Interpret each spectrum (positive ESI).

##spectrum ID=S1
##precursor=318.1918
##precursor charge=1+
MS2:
55.0545 ... 3322 C4H7+
57.0338 ... 1948 C3H5O+
58.0654 ... 1284
59.0494 ... 1371 C3H7O+
67.0543 ... 1222 C5H7+
69.0335 ... 875 C4H5O+
69.0699 ... 3669 C5H9+
71.0491 ... 1387 C4H7O+
72.0808 ... 4118
73.0649 ... 1297 C4H9O+
81.0700 ... 1686 C6H9+
83.0856 ... 2968 C6H11+
85.0650 ... 1252 C5H9O+
93.0702 ... 1473 C7H9+
95.0494 ... 2102 C6H7O+
95.0858 ... 3410 C7H11+
97.0651 ... 6259 C6H9O+
99.0442 ... 2859 C5H7O2+
99.0808 ... 2436 C6H11O+
101.0599 ... 1942 C5H9O2+
107.0858 ... 2340 C8H11+
109.0651 ... 2129 C7H9O+
109.1015 ... 1711 C8H13+
111.0808 ... 3891 C7H11O+
113.0600 ... 9999 C6H9O2+
115.0756 ... 1440 C6H11O2+
121.1013 ... 2021 C9H13+
123.0804 ... 4043 C8H11O+
123.1168 ... 995 C9H15+
125.0963 ... 1478 C8H13O+
127.0756 ... 1089 C7H11O2+
137.0963 ... 757 C9H13O+
139.1116 ... 936 C9H15O+
149.0965 ... 1230 C10H13O+
167.1068 ... 1867 C10H15O2+
282.2516 ... 1044
Interpretation: The ion is C15H28NO6+. Confidence 0.94. RT 6.2 min.

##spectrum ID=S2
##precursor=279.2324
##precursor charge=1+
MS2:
67.0543 ... 5097 C5H7+
69.0699 ... 2856 C5H9+
71.0492 ... 1105 C4H7O+
81.0700 ... 9628 C6H9+
83.0856 ... 1377 C6H11+
85.0649 ... 1526 C5H9O+
93.0702 ... 2568 C7H9+
95.0858 ... 9999 C7H11+
99.0443 ... 1811 C5H7O2+
105.0702 ... 1366 C8H9+
107.0858 ... 3017 C8H11+
109.0652 ... 1161 C7H9O+
109.1014 ... 6010 C8H13+
119.0857 ... 1631 C9H11+
121.1013 ... 2622 C9H13+
123.0806 ... 1437 C8H11O+
123.1169 ... 3982 C9H15+
125.0962 ... 1098 C8H13O+
133.1010 ... 1971 C10H13+
135.1168 ... 2536 C10H15+
137.1323 ... 1959 C10H17+
145.1013 ... 1393 C11H13+
147.1168 ... 1418 C11H15+
149.0235 ... 1726
149.0959 ... 1114 C10H13O+
149.1325 ... 1597 C11H17+
151.1118 ... 1363 C10H15O+
159.1169 ... 1555
161.1325 ... 1476 C12H17+
173.1322 ... 1792
175.1481 ... 1990 C13H19+
187.1480 ... 1315
203.1792 ... 1805 C15H23+ loss of C3H8O2
243.2109 ... 2829 C18H27+ loss of 2 H2O
261.2213 ... 3318 C18H29O+ loss of H2O
279.2318 ... 7685 precursor
Interpretation: The ion is C18H31O2+. Confidence 1.00. RT 6.2 min.

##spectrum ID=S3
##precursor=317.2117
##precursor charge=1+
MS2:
55.0545 ... 434 C4H7+
69.0335 ... 359
69.0699 ... 456 C5H9+
81.0700 ... 353
83.0493 ... 9999 C5H7O+
83.0857 ... 379
85.0648 ... 218
89.0599 ... 711
93.0703 ... 213
95.0494 ... 3930 C6H7O+
95.0857 ... 349
97.1015 ... 439 C7H13+
105.0701 ... 194
107.0858 ... 242
109.1014 ... 557 C8H13+
113.0600 ... 3374 C6H9O2+
119.0858 ... 274
121.1013 ... 365
123.0806 ... 231
123.1168 ... 547 C9H15+
133.0856 ... 201
135.0804 ... 2018 C9H11O+
139.0752 ... 684 C8H11O2+
139.1114 ... 234
149.0962 ... 574 C10H13O+
151.0757 ... 191
151.0970 ... 315
151.1116 ... 312
153.0911 ... 691 C9H13O2+
165.0910 ... 969 C10H13O2+
167.1066 ... 576 C10H15O2+
193.0858 ... 2286 C11H13O3+
221.1538 ... 2959 C14H21O2+ loss of C6H8O
235.1679 ... 184
299.1999 ... 417 C20H27O2+ loss of H2O
317.2107 ... 929 precursor
Interpretation: The ion is C20H29O3+. Confidence 1.00. RT 6.3 min.

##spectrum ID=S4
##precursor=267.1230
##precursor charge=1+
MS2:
55.0181 ... 128
55.0545 ... 320
57.0337 ... 1651 C3H5O+
61.0286 ... 1252 C2H5O2+
69.0335 ... 5190 C4H5O+
71.0492 ... 288
73.0285 ... 303
81.0336 ... 604 C5H5O+
83.0492 ... 1492 C5H7O+
85.0285 ... 1610 C4H5O2+
87.0443 ... 368
91.0392 ... 1265 C3H7O3+
91.0544 ... 221
93.0701 ... 2416 C7H9+
99.0443 ... 483 C5H7O2+
101.0601 ... 126
103.0393 ... 227
105.0702 ... 858 C8H9+
111.0443 ... 1291 C6H7O2+
121.0649 ... 9999 C8H9O+
129.0546 ... 1496 C6H9O3+
147.0652 ... 1294 C6H11O4+
267.1229 ... 146 precursor
Interpretation: The ion is C14H19O5+. Confidence 1.00. RT 6.3 min.
Chance of each structure for C14H20O6 [M+H-H2O]+: Cc1ccc(C2OC(CO)C(O)C(C(O)CO)O2)cc1: 6%; Cc1ccc(C2OCC(O)C(C(O)C(O)CO)O2)cc1: 6%; other: 88%

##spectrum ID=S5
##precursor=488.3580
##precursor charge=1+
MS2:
57.0701 ... 5341 C4H9+
74.0965 ... 1824
87.0442 ... 660 C4H7O2+
89.0599 ... 9999
93.0701 ... 530 C7H9+
97.0651 ... 464 C6H9O+
99.0444 ... 326
100.1124 ... 966
101.1157 ... 383
102.0918 ... 544
102.1281 ... 828
109.0651 ... 263
113.0599 ... 262
121.0649 ... 4606 C8H9O+
123.0807 ... 289
130.1591 ... 3894
133.0859 ... 6440
135.0805 ... 242
147.0805 ... 1294 C10H11O+
149.0961 ... 356
165.0910 ... 4079 C10H13O2+
177.1124 ... 1736
177.1273 ... 251
191.1067 ... 284
209.1173 ... 1440 C12H17O3+
233.1902 ... 2590 C16H25O+
253.1433 ... 264
271.1546 ... 514 C14H23O5+
277.2163 ... 3366
315.1815 ... 309
321.2430 ... 501
359.2067 ... 6181 C18H31O7+
401.1661 ... 233
419.1778 ... 323
471.3312 ... 4731 C26H47O7+ loss of NH3
488.3624 ... 1044 precursor
Interpretation: The ion is C26H50NO7+. Confidence 1.00. RT 6.3 min.

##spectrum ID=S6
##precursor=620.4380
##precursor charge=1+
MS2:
57.0701 ... 5449 C4H9+
73.0649 ... 242
74.0965 ... 805
87.0442 ... 1728 C4H7O2+
89.0599 ... 9999 C4H9O2+
93.0701 ... 324
97.0651 ... 359
99.0444 ... 213
119.0496 ... 216
119.0857 ... 195
121.0649 ... 2217 C8H9O+
123.0808 ... 247
130.1593 ... 636
131.0702 ... 732 C6H11O3+
133.0859 ... 6616 C6H13O3+
135.0808 ... 236
147.0805 ... 1210 C10H11O+
149.0961 ... 555 C10H13O+
163.1122 ... 351
165.0910 ... 1681 C10H13O2+
167.1070 ... 237
175.0963 ... 312
177.1121 ... 2334 C8H17O4+
191.1068 ... 287
193.1226 ... 190
209.1176 ... 477 C12H17O3+
211.1334 ... 244
221.1386 ... 508 C10H21O5+
233.1902 ... 2866 C16H25O+
235.1338 ... 227
259.2056 ... 266
277.2165 ... 3562 C18H29O2+
321.2425 ... 894 C20H33O3+
491.2837 ... 784 C24H43O10+
603.4102 ... 2445 C32H59O10+ loss of NH3
620.4378 ... 1797 precursor
Interpretation: The ion is C32H62NO10+. Confidence 1.00. RT 6.3 min.

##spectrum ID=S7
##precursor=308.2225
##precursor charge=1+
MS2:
57.0702 ... 142
69.0699 ... 180
71.0492 ... 337
81.0700 ... 165
95.0858 ... 165
109.1014 ... 295
119.0858 ... 169
131.0856 ... 256
137.0960 ... 171
145.1014 ... 361
155.0853 ... 188
157.1011 ... 659 C12H13+
159.0803 ... 222
159.1168 ... 150
169.1010 ... 197
171.1168 ... 502
173.0960 ... 159
173.1324 ... 290
175.1117 ... 271
185.1324 ... 718
187.1480 ... 1193 C14H19+
189.1271 ... 113
195.1167 ... 117
197.1323 ... 1628 C15H17+
199.1111 ... 150
203.1431 ... 814 C14H19O+
211.1481 ... 364
213.1637 ... 532 C16H21+ loss of C2H9NO3
215.1432 ... 9999 C15H19O+ loss of C3H11NO2
227.1799 ... 291
233.1541 ... 245
237.1642 ... 179
255.1746 ... 671 C18H23O+ loss of 2 H2O + NH3
273.1852 ... 779 C18H25O2+ loss of H2O + NH3
290.1834 ... 155
291.1957 ... 1528 C18H27O3+ loss of NH3
Interpretation: The ion is C18H30NO3+. Confidence 1.00. RT 6.3 min.

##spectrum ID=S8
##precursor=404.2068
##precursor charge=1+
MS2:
57.0337 ... 162
61.0286 ... 122
69.0335 ... 1088 C4H5O+
81.0336 ... 173
83.0492 ... 295
85.0286 ... 346
87.0442 ... 109
91.0392 ... 131
93.0702 ... 492 C7H9+
99.0443 ... 131
105.0702 ... 9999 C8H9+
111.0443 ... 407 C6H7O2+
119.0493 ... 213
121.0649 ... 4357 C8H9O+
129.0546 ... 734 C6H9O3+
147.0652 ... 724 C6H11O4+
267.1227 ... 444 C14H19O5+
387.1805 ... 363
Interpretation: Ion C22H30NO6+, likely [M+NH4]+ of C22H26O6; structure open. Confidence 0.98. RT 6.3 min.
Chance of each structure for C22H26O6 [M+NH4]+: Cc1ccc(C2OC3COC(c4ccc(C)cc4)OC3C(C(O)CO)O2)cc1: 47%; Cc1ccc(C2OCC(C(O)C(O)C3COC(c4ccc(C)cc4)O3)O2)cc1: 9%; Cc1ccccc1C1OC2COC(c3ccccc3C)OC2C(C(O)CO)O1: 4%; Cc1ccc(C2OCC(C3OC(c4ccc(C)cc4)OC3C(O)CO)O2)cc1: 3%; other: 37%

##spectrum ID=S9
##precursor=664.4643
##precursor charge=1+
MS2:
57.0701 ... 4931 C4H9+
73.0649 ... 260
74.0965 ... 478
87.0443 ... 2002 C4H7O2+
89.0599 ... 9999 C4H9O2+
93.0702 ... 259
97.0652 ... 413 C6H9O+
99.0442 ... 334
107.0707 ... 169
119.0490 ... 176
121.0649 ... 1941 C8H9O+
123.0808 ... 220
130.1591 ... 605
131.0703 ... 720 C6H11O3+
133.0859 ... 6791 C6H13O3+
147.0806 ... 1128 C10H11O+
149.0962 ... 470 C10H13O+
163.1119 ... 288
165.0910 ... 1393 C10H13O2+
167.1069 ... 191
175.0965 ... 453 C8H15O4+
177.1123 ... 2185 C8H17O4+
191.1068 ... 340
193.1220 ... 173
209.1172 ... 380
221.1386 ... 470 C10H21O5+
233.1901 ... 2588 C16H25O+
235.1342 ... 225
255.1601 ... 208
259.2069 ... 306
277.2163 ... 3601 C18H29O2+
303.2331 ... 169
321.2431 ... 729 C20H33O3+
535.3093 ... 512 C26H47O11+
647.4384 ... 1997 C34H63O11+ loss of NH3
664.4637 ... 1924 precursor
Interpretation: The ion is C34H66NO11+. Confidence 1.00. RT 6.3 min.

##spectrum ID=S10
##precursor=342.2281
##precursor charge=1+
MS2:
69.0335 ... 475 C4H5O+
71.0856 ... 4133 C5H11+
74.0965 ... 921
79.0543 ... 621 C6H7+
81.0336 ... 3462 C5H5O+
81.0700 ... 1437 C6H9+
83.0493 ... 636 C5H7O+
95.0494 ... 737 C6H7O+
95.0857 ... 893 C7H11+
97.0652 ... 1202 C6H9O+
99.0444 ... 853 C5H7O2+
99.0808 ... 9999 C6H11O+
107.0494 ... 1499 C7H7O+
109.0652 ... 560 C7H9O+
109.1016 ... 565 C8H13+
111.0445 ... 483 C6H7O2+
113.0599 ... 745 C6H9O2+
113.0964 ... 510 C7H13O+
119.0856 ... 597 C9H11+
125.0598 ... 1673 C7H9O2+
125.0962 ... 477 C8H13O+
127.0753 ... 1368 C7H11O2+
139.0755 ... 442 C8H11O2+
143.0705 ... 1628 C7H11O3+
145.0864 ... 527 C7H13O3+
147.0805 ... 2888 C10H11O+
165.0911 ... 1760 C10H13O2+
175.0753 ... 562 C11H11O2+
181.1222 ... 5600 C11H17O2+
191.1066 ... 712
193.0858 ... 2314
193.1225 ... 544 C12H17O2+
211.0969 ... 777 C11H15O4+
211.1331 ... 454 C12H19O3+
289.1801 ... 1051 C18H25O3+ loss of 2 H2O + NH3
307.1917 ... 715 C18H27O4+ loss of H2O + NH3
Interpretation: The ion is C18H32NO5+. Confidence 0.99. RT 6.3 min.

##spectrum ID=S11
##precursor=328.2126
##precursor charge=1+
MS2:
57.0702 ... 1618 C4H9+
71.0856 ... 1053 C5H11+
74.0965 ... 1655
79.0543 ... 906 C6H7+
81.0700 ... 1306 C6H9+
93.0702 ... 635 C7H9+
95.0859 ... 1048 C7H11+
99.0808 ... 1586 C6H11O+
107.0858 ... 1327 C8H11+
109.1017 ... 738 C8H13+
119.0857 ... 931 C9H11+
121.1012 ... 748 C9H13+
123.0805 ... 1612 C8H11O+
133.1009 ... 685 C10H13+
149.0962 ... 3300 C10H13O+
151.0754 ... 2309 C9H11O2+
151.1118 ... 986 C10H15O+
159.1167 ... 995 C12H15+
161.0963 ... 874 C11H13O+
177.1271 ... 987 C12H17O+
179.1069 ... 844 C11H15O2+
191.1065 ... 1459
201.1638 ... 1797 C15H21+
215.1430 ... 716 C15H19O+
219.1019 ... 1145
229.1590 ... 5039 C16H21O+ loss of CH9NO4
231.1742 ... 770 C16H23O+ loss of CH7NO4
247.1696 ... 3464 C16H23O2+ loss of CH7NO3
257.1538 ... 2142 C17H21O2+ loss of H9NO3
257.1887 ... 832
265.1803 ... 740 C16H25O3+ loss of CH5NO2
275.1646 ... 9999 C17H23O3+ loss of 2 H2O + NH3
275.2002 ... 2654
293.1752 ... 7201 C17H25O4+ loss of H2O + NH3
293.2108 ... 1495
311.1858 ... 6952 C17H27O5+ loss of NH3
Interpretation: The ion is C17H30NO5+. Confidence 1.00. RT 6.4 min.

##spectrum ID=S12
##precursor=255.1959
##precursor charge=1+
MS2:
69.0699 ... 1301 C5H9+
81.0700 ... 502 C6H9+
83.0857 ... 794 C6H11+
85.0649 ... 858 C5H9O+
93.0701 ... 393
95.0858 ... 1860 C7H11+
99.0808 ... 687 C6H11O+
107.0858 ... 2237 C8H11+
109.1014 ... 4096 C8H13+
111.0806 ... 762 C7H11O+
113.0599 ... 1169 C6H9O2+
113.0963 ... 576 C7H13O+
119.0858 ... 425 C9H11+
121.1014 ... 2600 C9H13+
123.0807 ... 660 C8H11O+
123.1169 ... 741 C9H15+
125.0962 ... 796 C8H13O+
127.1119 ... 450 C8H15O+
135.1168 ... 1395 C10H15+
137.0960 ... 1291 C9H13O+
139.1117 ... 449 C9H15O+
141.0910 ... 443 C8H13O2+
151.1118 ... 1064 C10H15O+
151.1484 ... 395
159.1167 ... 439 C12H15+ loss of C3H12O3
161.1324 ... 1738 C12H17+ loss of C3H10O3
163.1484 ... 592 C12H19+ loss of C3H8O3
175.1480 ... 767 C13H19+ loss of C2H8O3
177.1277 ... 867 C12H17O+ loss of C3H10O2
177.1635 ... 1636 C13H21+ loss of C2H6O3
179.1429 ... 1765 C12H19O+ loss of C3H8O2
191.1793 ... 5576 C14H23+ loss of CH2O2 + H2O
201.1637 ... 1203 C15H21+ loss of 3 H2O
219.1745 ... 3449 C15H23O+ loss of 2 H2O
237.1851 ... 9999 C15H25O2+ loss of H2O
255.1960 ... 915 precursor
Interpretation: The ion is C15H27O3+. Confidence 1.00. RT 6.6 min.

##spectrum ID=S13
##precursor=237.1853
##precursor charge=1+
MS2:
67.0542 ... 649 C5H7+
69.0699 ... 917 C5H9+
81.0701 ... 1074 C6H9+
83.0857 ... 511 C6H11+
85.0649 ... 590 C5H9O+
93.0703 ... 527 C7H9+
95.0858 ... 2561 C7H11+
97.0653 ... 615 C6H9O+
99.0808 ... 487 C6H11O+
107.0859 ... 1876 C8H11+
109.1015 ... 3405 C8H13+
111.0808 ... 1488 C7H11O+
113.0965 ... 720 C7H13O+
119.0857 ... 648 C9H11+
121.1013 ... 2446 C9H13+
123.0806 ... 926 C8H11O+
123.1169 ... 581 C9H15+
125.0964 ... 776 C8H13O+
133.1012 ... 665 C10H13+
135.1168 ... 1041 C10H15+
137.0960 ... 2644 C9H13O+
139.1117 ... 506 C9H15O+ loss of C6H10O
145.1013 ... 517
151.1118 ... 1965 C10H15O+ loss of C5H10O
159.1170 ... 853 C12H15+ loss of C3H10O2
161.1325 ... 2246 C12H17+ loss of C3H8O2
163.1120 ... 485 C11H15O+ loss of C4H10O
163.1482 ... 452 C12H19+ loss of C3H6O2
172.9774 ... 1365
175.1482 ... 1154 C13H19+ loss of C2H6O2
177.1274 ... 1460 C12H17O+ loss of C3H8O
177.1637 ... 2536 C13H21+ loss of C2H4O2
179.1429 ... 2942 C12H19O+ loss of C3H6O
201.1638 ... 1410 C15H21+ loss of 2 H2O
219.1746 ... 3564 C15H23O+ loss of H2O
237.1851 ... 9999 precursor
Interpretation: The ion is C15H25O2+. Confidence 1.00. RT 6.6 min.

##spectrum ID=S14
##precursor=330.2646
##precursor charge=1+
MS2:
55.0545 ... 743 C4H7+
67.0543 ... 666 C5H7+
69.0698 ... 403 C5H9+
71.0856 ... 596 C5H11+
74.0966 ... 844
81.0702 ... 652 C6H9+
83.0857 ... 1339 C6H11+
85.0648 ... 380
93.0701 ... 561 C7H9+
95.0859 ... 711 C7H11+
97.1015 ... 3906 C7H13+
98.9845 ... 908
99.0808 ... 765 C6H11O+
107.0858 ... 1445 C8H11+
109.1015 ... 1073 C8H13+
111.0807 ... 498 C7H11O+
121.1017 ... 474 C9H13+
123.1169 ... 389
125.0962 ... 7216 C8H13O+
133.1015 ... 373
135.0803 ... 525 C9H11O+
135.1168 ... 540 C10H15+
137.0961 ... 478 C9H13O+
143.1068 ... 402 C8H15O2+
149.1325 ... 474 C11H17+
151.1119 ... 630 C10H15O+
153.0910 ... 653 C9H13O2+
161.1327 ... 507 C12H17+
171.1015 ... 1272 C9H15O3+
179.1432 ... 406 C12H19O+
189.1121 ... 9999 C9H17O4+
195.1374 ... 431
237.9090 ... 432
259.2051 ... 523 C18H27O+ loss of H9NO3
277.2164 ... 5346 C18H29O2+ loss of 2 H2O + NH3
295.2267 ... 2403 C18H31O3+ loss of H2O + NH3
Interpretation: Ion C18H36NO4+, likely [M+NH4]+ of C18H32O4; structure open. Confidence 0.97. RT 6.6 min.

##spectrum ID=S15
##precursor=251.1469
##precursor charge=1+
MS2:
57.0338 ... 87
59.0494 ... 763 C3H7O+
73.0648 ... 294 C4H9O+
81.0700 ... 105
95.0858 ... 112
98.9845 ... 132
109.1015 ... 174 C8H13+
117.0912 ... 150
121.1010 ... 103
123.0805 ... 91
131.0854 ... 92
133.1013 ... 91
135.1168 ... 74
145.1013 ... 76
147.1170 ... 77
159.1169 ... 151 C12H15+ loss of C3H8OS
162.0500 ... 78
163.0576 ... 1946 C10H11S+ loss of C5H12O
164.0654 ... 617 C10H12S+•
171.1167 ... 449 C13H15+ loss of C2H8OS
172.1247 ... 162
176.0652 ... 144
177.0732 ... 1616 C11H13S+ loss of C4H10O
179.0889 ... 1758 C11H15S+ loss of C4H8O
181.0685 ... 96
185.1324 ... 245 C14H17+ loss of CH6OS
189.0730 ... 294 C12H13S+ loss of C3H10O
191.0887 ... 2075 C12H15S+ loss of C3H8O
199.1481 ... 201 C15H19+ loss of H4OS
200.1557 ... 2673 C15H20+•
201.1636 ... 415 C15H21+ loss of H2OS
204.0968 ... 1083 C13H16S+•
205.1046 ... 2990 C13H17S+ loss of C2H6O
218.1124 ... 127
233.1357 ... 731 C15H21S+ loss of H2O
251.1464 ... 9999 precursor
Interpretation: Best ion formula, uncertain: C15H23OS+. Confidence 0.87. RT 6.6 min.

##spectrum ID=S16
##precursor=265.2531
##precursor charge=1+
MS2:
55.0545 ... 1490 C4H7+
57.0701 ... 1854 C4H9+
58.0653 ... 445
67.0543 ... 1051 C5H7+
69.0699 ... 4294 C5H9+
71.0492 ... 828 C4H7O+
71.0856 ... 917 C5H11+
72.0808 ... 924
81.0700 ... 7201 C6H9+
83.0856 ... 4101 C6H11+
85.0650 ... 575 C5H9O+
93.0701 ... 1394 C7H9+
95.0858 ... 9999 C7H11+
97.1015 ... 2966 C7H13+
99.0808 ... 732 C6H11O+
107.0858 ... 2217 C8H11+
109.1014 ... 7782 C8H13+
111.1172 ... 1113 C8H15+
113.0963 ... 765 C7H13O+
121.1013 ... 3711 C9H13+
123.1169 ... 4233 C9H15+
125.0961 ... 492 C8H13O+
125.1324 ... 624 C9H17+
127.1117 ... 440 C8H15O+
135.1168 ... 3064 C10H15+
137.1324 ... 4130 C10H17+
139.1115 ... 630 C9H15O+
149.1325 ... 2505 C11H17+
151.1482 ... 1642 C11H19+
163.1482 ... 2140 C12H19+
165.1638 ... 1288 C12H21+
177.1637 ... 2079 C13H21+ loss of C5H12O
182.9023 ... 448
191.1792 ... 2439 C14H23+ loss of C4H10O
247.2422 ... 6420 C18H31+ loss of H2O
265.2526 ... 2973 precursor
Interpretation: The ion is C18H33O+. Confidence 1.00. RT 6.7 min.

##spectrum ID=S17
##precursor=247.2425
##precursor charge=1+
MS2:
55.0544 ... 505 C4H7+
57.0701 ... 835 C4H9+
67.0543 ... 487 C5H7+
69.0699 ... 1544 C5H9+
71.0856 ... 459 C5H11+
79.0541 ... 327 C6H7+
81.0700 ... 3205 C6H9+
83.0857 ... 1067 C6H11+
85.1013 ... 198 C6H13+
91.0545 ... 154
93.0702 ... 1365 C7H9+
95.0858 ... 4868 C7H11+
97.1015 ... 882 C7H13+
105.0700 ... 159
107.0859 ... 2153 C8H11+
109.1015 ... 3479 C8H13+
111.1171 ... 312 C8H15+
118.0861 ... 194
121.1013 ... 3073 C9H13+
123.1170 ... 1632 C9H15+
133.1010 ... 101
135.1168 ... 3525 C10H15+
137.1324 ... 1387 C10H17+
147.1167 ... 129
149.1326 ... 3320 C11H17+ loss of C7H14
151.1484 ... 517 C11H19+ loss of C7H12
163.1481 ... 2605 C12H19+ loss of C6H12
165.1642 ... 751 C12H21+ loss of C6H10
173.1321 ... 98
177.1637 ... 1675 C13H21+ loss of C5H10
187.1477 ... 130
191.1793 ... 2008 C14H23+ loss of C4H8
205.1949 ... 154
229.1585 ... 122
229.1960 ... 137
247.2422 ... 9999 precursor
Interpretation: The ion is C18H31+. Confidence 1.00. RT 6.7 min.

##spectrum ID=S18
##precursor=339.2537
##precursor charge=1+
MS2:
69.0336 ... 2597 C4H5O+
69.0699 ... 1972 C5H9+
71.0492 ... 5009 C4H7O+
81.0700 ... 9037 C6H9+
85.0649 ... 3747 C5H9O+
93.0701 ... 3894 C7H9+
95.0858 ... 7904 C7H11+
97.0651 ... 2318 C6H9O+
99.0808 ... 1964 C6H11O+
105.0703 ... 2058 C8H9+
107.0859 ... 4589 C8H11+
109.1015 ... 4843 C8H13+
111.0808 ... 2228 C7H11O+
119.0857 ... 3215 C9H11+
121.1013 ... 7118 C9H13+
123.1169 ... 9999 C9H15+
125.0963 ... 2434 C8H13O+
133.1013 ... 2844 C10H13+
135.1167 ... 2634 C10H15+
137.0960 ... 2739 C9H13O+
139.1117 ... 2153 C9H15O+
141.0909 ... 4121 C8H13O2+
147.1170 ... 3037 C11H15+
149.1324 ... 2510 C11H17+
161.1325 ... 2095 C12H17+
163.1480 ... 2539 C12H19+
165.0910 ... 8305 C10H13O2+
181.1220 ... 2339 C11H17O2+
189.1636 ... 6244 C14H21+
239.1644 ... 3625 C14H23O3+
285.2216 ... 1977 C20H29O+ loss of 3 H2O
291.2316 ... 2971 C19H31O2+ loss of CH4O2
303.2318 ... 5815 C20H31O2+ loss of 2 H2O
309.2428 ... 2330 C19H33O3+ loss of CH2O
321.2428 ... 9462 C20H33O3+ loss of H2O
339.2530 ... 6450 precursor
Interpretation: Ion C20H35O4+, likely [M+H]+ of C20H34O4; structure open. Confidence 0.75. RT 6.8 min.

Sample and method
Study organism: Cyanobacteria
Mass spectrometer: Q Exactive
Study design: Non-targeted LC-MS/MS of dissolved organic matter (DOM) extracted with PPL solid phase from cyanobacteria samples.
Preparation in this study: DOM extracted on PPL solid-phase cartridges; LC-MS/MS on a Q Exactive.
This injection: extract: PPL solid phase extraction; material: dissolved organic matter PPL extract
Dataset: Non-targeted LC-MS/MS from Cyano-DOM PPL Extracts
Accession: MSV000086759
